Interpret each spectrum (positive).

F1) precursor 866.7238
547.4706,100 (C35H63O4+)
866.7200,62 (C55H96NO6+ precursor)
569.4548,26 (C37H61O4+)
849.6924,26
285.2194,25
545.4548,24 (C35H61O4+)
621.4852,21 (C41H65O4+)
285.2369,18
548.4713,15
267.2092,14
599.5020,13 (C39H67O4+)
571.4689,13
203.1804,11
95.0854,10 (C7H11+)
337.2747,10
109.1013,10 (C8H13+)
601.5166,8 (C39H69O4+)
573.4869,7 (C37H65O4+)
201.1634,7 (C15H21+)
67.0543,7 (C5H7+)
81.0700,7 (C6H9+)
57.0697,7 (C4H9+)
241.1950,6 (C18H25+)
211.2060,6 (C14H27O+)
623.5051,6
199.1472,6 (C15H19+)
519.4391,6 (C33H59O4+)
173.1317,6 (C13H17+)
163.1487,5 (C12H19+)
546.4612,5
121.1006,5 (C9H13+)
570.4584,5
850.6989,5
593.4542,4 (C39H61O4+)
243.2089,4
593.5128,4 (C37H69O5+)
Result: Level 3: TG 52:7 | C55H92O6 | [M+NH4]+. Only the total of carbons and double bonds is known.

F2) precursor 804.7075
507.4409,100 (C32H59O4+)
519.4385,39 (C33H59O4+)
587.4992,34
505.4222,26
804.7039,21 (C50H94NO6+ precursor)
601.5192,17 (C39H69O4+)
561.4847,16
559.4717,15 (C36H63O4+)
533.4571,15 (C34H61O4+)
508.4428,15
588.5054,14
545.4535,10
573.4850,9 (C37H65O4+)
787.6754,8
245.2256,8 (C18H29+)
83.0850,7 (C6H11+)
547.4668,7
81.0691,7 (C6H9+)
520.4437,7
263.2386,7
574.4868,5
506.4308,5
521.4496,5
79.0547,5 (C6H7+)
109.1012,4 (C8H13+)
183.1756,4
509.4569,4 (C32H61O4+)
546.4529,4
141.1248,3
283.2223,3
111.1174,3
769.6681,3
788.6783,3
517.4145,3
246.2240,3
575.4977,3
Result: [M+NH4]+ of TG 47:3, C50H90O6 (rule-based lipid annotation).

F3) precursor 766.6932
467.4088,100 (C29H55O4+)
493.4243,93 (C31H57O4+)
521.4559,53 (C33H61O4+)
549.4866,50 (C35H65O4+)
577.5176,48 (C37H69O4+)
495.4393,22 (C31H59O4+)
494.4276,13
523.4705,12 (C33H63O4+)
468.4121,11
766.6894,11 (C47H92NO6+ precursor)
578.5206,8
550.4890,7
522.4584,7
57.0702,3
95.0860,3
496.4441,3
83.0853,3
265.2525,2
97.1006,2
81.0699,2
155.1418,2
109.1007,2
211.2046,2
239.2371,2
71.0856,2
524.4746,2
85.1008,2
183.1752,2
149.1309,1
67.0541,1
Result: Lipid: TG 44:1 (C47H88O6, [M+NH4]+). Sum composition; the individual chains are not resolved.

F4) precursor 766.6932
493.4250,100 (C31H57O4+)
467.4088,96 (C29H55O4+)
577.5168,38 (C37H69O4+)
549.4870,26 (C35H65O4+)
495.4383,22
521.4573,21 (C33H61O4+)
468.4121,14
494.4269,12
766.6902,11 (C47H92NO6+ precursor)
551.5038,10 (C35H67O4+)
465.3927,8 (C29H53O4+)
578.5204,7
523.4702,7 (C33H63O4+)
550.4900,4
605.5507,4
237.2216,3
522.4558,2
466.3948,2
265.2522,2
749.6520,2
69.0694,2
83.0852,2
183.1754,2
97.1012,2
496.4484,1
137.1329,1
239.2334,1
81.0701,1
439.3790,1
221.2282,1
Result: Level 3: TG 44:1 | C47H88O6 | [M+NH4]+. Only the total of carbons and double bonds is known.

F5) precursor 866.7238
866.7145,100 (C55H96NO6+ precursor)
545.4543,68 (C35H61O4+)
849.6993,51
569.4563,46 (C37H61O4+)
571.4702,42 (C37H63O4+)
573.4868,36 (C37H65O4+)
599.5064,29
595.4742,28
259.2039,22
623.5026,20 (C41H67O4+)
597.4840,19
175.1474,17 (C13H19+)
287.2362,16 (C20H31O+)
850.6951,15
547.4656,13
601.5167,12 (C39H69O4+)
269.2268,12 (C20H29+)
567.4435,12
93.0702,12 (C7H9+)
243.2108,11 (C18H27+)
67.0535,11 (C5H7+)
109.1018,11 (C8H13+)
147.1164,10 (C11H15+)
570.4586,9
337.2724,9 (C21H37O3+)
203.1798,9 (C15H23+)
121.1008,9 (C9H13+)
261.2220,9
207.1743,9 (C14H23O+)
519.4409,9 (C33H59O4+)
311.2577,7 (C19H35O3+)
572.4757,7
111.0801,7 (C7H11O+)
283.2213,7
649.5256,7 (C39H71NO6+•)
185.1295,7
Result: Level 3: TG 52:7 | C55H92O6 | [M+NH4]+. Sum composition; the individual chains are not resolved.

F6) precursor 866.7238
547.4720,100 (C35H63O4+)
866.7213,79 (C55H96NO6+ precursor)
849.6931,30 (C55H93O6+)
545.4557,28 (C35H61O4+)
285.2245,24
621.4866,24 (C41H65O4+)
569.4548,20 (C37H61O4+)
548.4775,16
337.2720,12
571.4714,12 (C37H63O4+)
519.4410,11 (C33H59O4+)
267.2103,10 (C20H27+)
201.1637,9 (C15H21+)
599.5033,9 (C39H67O4+)
135.1147,9
203.1772,7
287.2374,7 (C20H31O+)
147.1171,7 (C11H15+)
593.4594,6
623.5027,6 (C41H67O4+)
573.4852,6 (C37H65O4+)
622.4874,6
601.5163,5 (C39H69O4+)
549.4843,5
105.0686,5
121.1007,5 (C9H13+)
123.1163,5 (C9H15+)
546.4595,5
570.4583,5
850.6973,5
311.2598,5
263.2357,5 (C18H31O+)
119.0861,4 (C9H11+)
151.1477,4 (C11H19+)
109.1013,4 (C8H13+)
159.1161,4 (C12H15+)
Result: triacylglycerol; TG 52:7; C55H92O6; [M+NH4]+. Sum composition; the individual chains are not resolved.

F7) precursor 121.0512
121.0507,100 (C5H5N4+ precursor)
94.0399,68 (C4H4N3+)
67.0293,22 (C3H3N2+)
52.0185,4 (C3H2N+)
40.0191,2 (C2H2N+)
43.0299,2
77.0371,1
77.0129,1 (C4HN2+)
Result: Level 2: Purine | C5H4N4 | [M+H]+ | c1ncc2nc[nH]c2n1 Stereochemistry is not determined. Compound class: Imidazopyrimidines.

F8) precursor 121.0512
121.0507,100 (C5H5N4+ precursor)
94.0399,51 (C4H4N3+)
67.0292,20 (C3H3N2+)
52.0184,4 (C3H2N+)
43.0295,2
65.0387,1
40.0177,1 (C2H2N+)
92.9014,1
Result: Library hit: Purine; C5H4N4; [M+H]+; c1ncc2nc[nH]c2n1. Isomers are not excluded. (Organoheterocyclic compounds / Imidazopyrimidines).

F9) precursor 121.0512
121.0507,100 (C5H5N4+ precursor)
94.0399,60 (C4H4N3+)
67.0295,19 (C3H3N2+)
52.0184,3 (C3H2N+)
43.0295,1
104.0240,1
40.0177,1 (C2H2N+)
77.0125,1 (C4HN2+)
Result: [M+H]+, C5H4N4, c1ncc2nc[nH]c2n1, Purine [level 2] A positional isomer or stereoisomer could give the same spectrum. Class: Imidazopyrimidines.

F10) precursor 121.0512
121.0505,100 (C5H5N4+ precursor)
94.0400,57 (C4H4N3+)
67.0291,15 (C3H3N2+)
52.0188,7 (C3H2N+)
43.0293,2
40.0180,1 (C2H2N+)
64.9274,1
Result: Level 2: Purine | C5H4N4 | [M+H]+ | c1ncc2nc[nH]c2n1. (Imidazopyrimidines).

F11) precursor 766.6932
467.4100,100 (C29H55O4+)
493.4231,93 (C31H57O4+)
465.3916,52 (C29H53O4+)
551.4992,27
521.4554,25 (C33H61O4+)
495.4374,25
549.4872,24 (C35H65O4+)
605.5489,18 (C39H73O4+)
766.6896,14 (C47H92NO6+ precursor)
577.5214,14
523.4749,14
468.4078,11
494.4333,8
57.0696,7 (C4H9+)
550.4883,7
524.4709,6
579.5359,6 (C37H71O4+)
265.2506,6
522.4581,5
466.3918,5
71.0853,5 (C5H11+)
606.5540,5
93.0708,4
578.5179,4
162.1340,3
114.0970,3
552.5090,3
85.1011,3
491.4616,3
109.1015,3
135.1127,2
127.1125,2
496.4471,2
229.1612,2
509.4570,2
55.0553,2
Result: [M+NH4]+ of TG 44:1, C47H88O6 (rule-based lipid annotation).

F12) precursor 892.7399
597.4868,100 (C39H65O4+)
892.7354,55 (C57H98NO6+ precursor)
595.4714,48 (C39H63O4+)
875.7092,30 (C57H95O6+)
598.4893,13
596.4748,11
261.2214,10 (C18H29O+)
599.5027,9 (C39H67O4+)
876.7111,9
259.2041,7
337.2728,6 (C21H37O3+)
67.0544,5 (C5H7+)
109.0999,5
95.0853,5 (C7H11+)
161.1310,4
317.2465,4
121.1011,3
135.1169,3
69.0702,3
263.2373,3
46.0655,3
119.0858,3
163.1456,3
243.2096,3
335.2583,3
600.5030,2
149.1312,2
857.6965,2
97.1011,2
159.1163,2
105.0708,2
147.1154,2
503.4123,2
123.1164,2
177.1634,2
93.0680,2
Result: Level 3: TG 54:8 | C57H94O6 | [M+NH4]+.

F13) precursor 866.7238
866.7183,100 (C55H96NO6+ precursor)
547.4716,88 (C35H63O4+)
599.5027,62 (C39H67O4+)
573.4852,50 (C37H65O4+)
849.6968,36 (C55H93O6+)
571.4704,36 (C37H63O4+)
595.4719,36 (C39H63O4+)
569.4590,30
545.4545,24 (C35H61O4+)
285.2211,23 (C20H29O+)
593.4528,20
548.4760,18
597.4885,18 (C39H65O4+)
850.6939,15 (C54H92NO6+)
147.1156,14
131.0854,13 (C10H11+)
600.5078,13
269.2289,12
201.1639,12 (C15H21+)
263.2343,12
81.0700,12 (C6H9+)
335.2557,11
574.4903,10
570.4551,10
259.2073,10
67.0556,9
149.1344,9
337.2740,9 (C21H37O3+)
241.1954,9 (C18H25+)
123.1160,8 (C9H15+)
267.2095,8 (C20H27+)
133.0994,8
175.1460,7
107.0865,7
55.0549,7 (C4H7+)
623.4999,7
Result: Level 3: TG 52:7 | C55H92O6 | [M+NH4]+. Sum composition; the individual chains are not resolved.

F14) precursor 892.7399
597.4860,100 (C39H65O4+)
892.7386,54 (C57H98NO6+ precursor)
595.4702,52 (C39H63O4+)
875.7103,35 (C57H95O6+)
598.4868,17
261.2201,14 (C18H29O+)
596.4742,8
876.7137,7
337.2698,7
95.0842,6
263.2343,4
317.2433,4
79.0544,3
149.1328,3
135.1148,3
123.1164,3
67.0540,3
599.5016,3
339.2890,3
857.6918,3
147.1154,3
121.1007,2
93.0686,2
245.2251,2
259.2010,2
573.4828,2
335.2548,2
403.3195,2
145.1011,2
179.1768,2
751.1039,2
287.2360,2
593.4525,2
179.1440,2
239.1753,2
593.5117,2
Result: [M+NH4]+ of TG 54:8, C57H94O6 (rule-based lipid annotation). Sum composition; the individual chains are not resolved.

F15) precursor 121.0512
121.0506,100 (C5H5N4+ precursor)
94.0401,70 (C4H4N3+)
67.0294,17 (C3H3N2+)
52.0188,5 (C3H2N+)
43.0296,3
77.0138,1 (C4HN2+)
59.9309,1
Result: Level 2: Purine | C5H4N4 | [M+H]+ | c1nc2cncnc2[nH]1. Compound class: Imidazopyrimidines.

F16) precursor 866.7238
866.7111,100
545.4549,70 (C35H61O4+)
849.6947,49 (C55H93O6+)
571.4699,46 (C37H63O4+)
569.4546,38 (C37H61O4+)
573.4886,26 (C37H65O4+)
595.4719,25 (C39H63O4+)
287.2349,19
597.4843,18
599.4947,17
623.5038,16 (C41H67O4+)
203.1790,16 (C15H23+)
259.2020,16
850.6826,14
337.2735,12 (C21H37O3+)
546.4564,11
121.1023,10
145.1027,10
601.5223,10 (C42H67NO+•)
570.4606,9
71.0847,9 (C5H11+)
574.4857,9
243.2070,8
567.4296,8 (C36H57NO4+•)
596.4715,8
283.2295,7 (C20H29N+•)
175.1500,7
109.1003,7 (C8H13+)
598.4857,7
339.2868,7
81.0704,7 (C6H9+)
95.0840,7
117.0681,7
311.2533,7
69.0704,6 (C5H9+)
335.2538,6
Result: Lipid: TG 52:7 (C55H92O6, [M+NH4]+).

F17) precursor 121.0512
121.0508,100 (C5H5N4+ precursor)
94.0399,71 (C4H4N3+)
67.0294,20 (C3H3N2+)
52.0188,4 (C3H2N+)
43.0298,2
65.0389,1
92.9008,1
40.0193,1
79.0536,1
Result: [M+H]+ of Purine (C5H4N4); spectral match. c1ncc2nc[nH]c2n1. Class: Organoheterocyclic compounds > Imidazopyrimidines.

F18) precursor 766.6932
467.4081,100 (C29H55O4+)
493.4239,91 (C31H57O4+)
577.5186,40 (C37H69O4+)
521.4556,23 (C33H61O4+)
549.4852,21 (C35H65O4+)
495.4409,20 (C31H59O4+)
494.4266,13
468.4128,12
523.4685,8
766.6864,7 (C47H92NO6+ precursor)
465.3949,7 (C29H53O4+)
578.5178,5
522.4567,5
71.0854,5 (C5H11+)
551.4998,4
550.4880,4
496.4398,4
83.0861,3
313.2738,3
605.5488,3
95.0850,3
211.2051,3
265.2518,2
155.1420,2
239.2328,2
57.0696,2
121.1004,1
606.5526,1
749.6591,1
81.0693,1
524.4735,1
85.1008,1
Result: triacylglycerol; TG 44:1; C47H88O6; [M+NH4]+.

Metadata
Organism: Homo sapiens
Mass spectrometer: 6545 Q-TOF LC/MS
Sample: dose: 50 uL injection
Study: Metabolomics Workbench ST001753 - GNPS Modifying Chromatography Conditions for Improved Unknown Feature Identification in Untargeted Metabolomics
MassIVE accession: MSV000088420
